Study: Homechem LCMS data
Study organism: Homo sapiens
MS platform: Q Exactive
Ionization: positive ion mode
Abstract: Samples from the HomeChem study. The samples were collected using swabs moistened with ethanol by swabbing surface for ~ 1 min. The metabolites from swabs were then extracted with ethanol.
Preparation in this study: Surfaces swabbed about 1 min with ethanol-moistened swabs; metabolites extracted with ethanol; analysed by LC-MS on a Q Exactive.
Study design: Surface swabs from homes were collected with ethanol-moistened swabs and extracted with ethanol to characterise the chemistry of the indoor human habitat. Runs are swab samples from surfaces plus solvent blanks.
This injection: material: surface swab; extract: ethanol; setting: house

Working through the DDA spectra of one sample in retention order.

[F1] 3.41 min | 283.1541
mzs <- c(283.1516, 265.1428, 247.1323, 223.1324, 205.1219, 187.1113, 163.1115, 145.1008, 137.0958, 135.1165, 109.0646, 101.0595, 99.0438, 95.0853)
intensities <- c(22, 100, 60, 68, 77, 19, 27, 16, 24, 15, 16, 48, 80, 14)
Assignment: The ion is C15H23O5+.
Peak formulas, by exact mass: 95.0853 C7H11+; 99.0438 C5H7O2+; 101.0595 C5H9O2+; 109.0646 C7H9O+; 135.1165 C10H15+; 137.0958 C9H13O+; 145.1008 C11H13+; 163.1115 C11H15O+; 187.1113 C13H15O+ (loss of C2H8O4); 205.1219 C13H17O2+ (loss of C2H6O3); 223.1324 C13H19O3+ (loss of C2H4O2); 247.1323 C15H19O3+ (loss of 2 H2O); 265.1428 C15H21O4+ (loss of H2O); 283.1516 C15H23O5+ precursor

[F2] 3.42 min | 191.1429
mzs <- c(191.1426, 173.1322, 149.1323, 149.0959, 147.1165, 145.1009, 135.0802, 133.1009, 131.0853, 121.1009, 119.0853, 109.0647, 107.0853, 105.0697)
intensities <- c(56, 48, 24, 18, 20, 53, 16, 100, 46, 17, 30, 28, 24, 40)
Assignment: The ion is C13H19O+.
Peak formulas, by exact mass: 105.0697 C8H9+ (loss of C5H10O); 107.0853 C8H11+ (loss of C5H8O); 109.0647 C7H9O+ (loss of C6H10); 119.0853 C9H11+ (loss of C4H8O); 121.1009 C9H13+ (loss of C4H6O); 131.0853 C10H11+ (loss of C3H8O); 133.1009 C10H13+ (loss of C3H6O); 135.0802 C9H11O+ (loss of C4H8); 145.1009 C11H13+ (loss of C2H6O); 147.1165 C11H15+ (loss of C2H4O); 149.0959 C10H13O+ (loss of C3H6); 149.1323 C11H17+ (loss of C2H2O); 173.1322 C13H17+ (loss of H2O); 191.1426 C13H19O+ precursor

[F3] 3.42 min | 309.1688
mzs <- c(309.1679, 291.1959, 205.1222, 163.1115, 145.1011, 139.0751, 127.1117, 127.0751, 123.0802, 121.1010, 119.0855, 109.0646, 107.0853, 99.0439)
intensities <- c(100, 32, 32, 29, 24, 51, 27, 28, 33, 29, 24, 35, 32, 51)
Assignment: The ion is C17H25O5+. May be an in-source fragment.
Peak formulas, by exact mass: 99.0439 C5H7O2+; 107.0853 C8H11+; 109.0646 C7H9O+; 119.0855 C9H11+; 121.1010 C9H13+; 123.0802 C8H11O+; 127.0751 C7H11O2+; 127.1117 C8H15O+; 139.0751 C8H11O2+; 145.1011 C11H13+; 163.1115 C11H15O+; 205.1222 C13H17O2+; 309.1679 C17H25O5+ precursor

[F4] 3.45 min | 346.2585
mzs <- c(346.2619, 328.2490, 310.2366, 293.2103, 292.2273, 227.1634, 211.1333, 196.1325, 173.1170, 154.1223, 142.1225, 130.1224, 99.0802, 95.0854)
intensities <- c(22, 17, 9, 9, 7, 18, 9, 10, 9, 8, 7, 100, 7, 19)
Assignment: Ion C18H36NO5+, likely [M+H]+ of C18H35NO5; structure open.
Peak formulas, by exact mass: 95.0854 C7H11+; 99.0802 C6H11O+; 130.1224 C7H16NO+; 142.1225 C8H16NO+; 154.1223 C9H16NO+; 173.1170 C9H17O3+; 227.1634 C13H23O3+; 292.2273 C18H30NO2+ (loss of 3 H2O); 293.2103 C18H29O3+ (loss of 2 H2O + NH3); 310.2366 C18H32NO3+ (loss of 2 H2O); 346.2619 C18H36NO5+ precursor

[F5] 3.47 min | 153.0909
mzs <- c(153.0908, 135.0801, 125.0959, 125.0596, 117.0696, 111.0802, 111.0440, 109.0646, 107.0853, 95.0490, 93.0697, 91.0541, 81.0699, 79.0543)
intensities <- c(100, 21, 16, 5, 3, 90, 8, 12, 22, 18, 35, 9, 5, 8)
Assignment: The ion is C9H13O2+.
Peak formulas, by exact mass: 79.0543 C6H7+ (loss of C3H6O2); 81.0699 C6H9+ (loss of C3H4O2); 91.0541 C7H7+ (loss of C2H6O2); 93.0697 C7H9+ (loss of C2H4O2); 95.0490 C6H7O+ (loss of C3H6O); 107.0853 C8H11+ (loss of CH2O2); 109.0646 C7H9O+ (loss of C2H4O); 111.0440 C6H7O2+ (loss of C3H6); 111.0802 C7H11O+ (loss of C2H2O); 125.0596 C7H9O2+ (loss of C2H4); 125.0959 C8H13O+ (loss of CO); 135.0801 C9H11O+ (loss of H2O); 153.0908 C9H13O2+ precursor
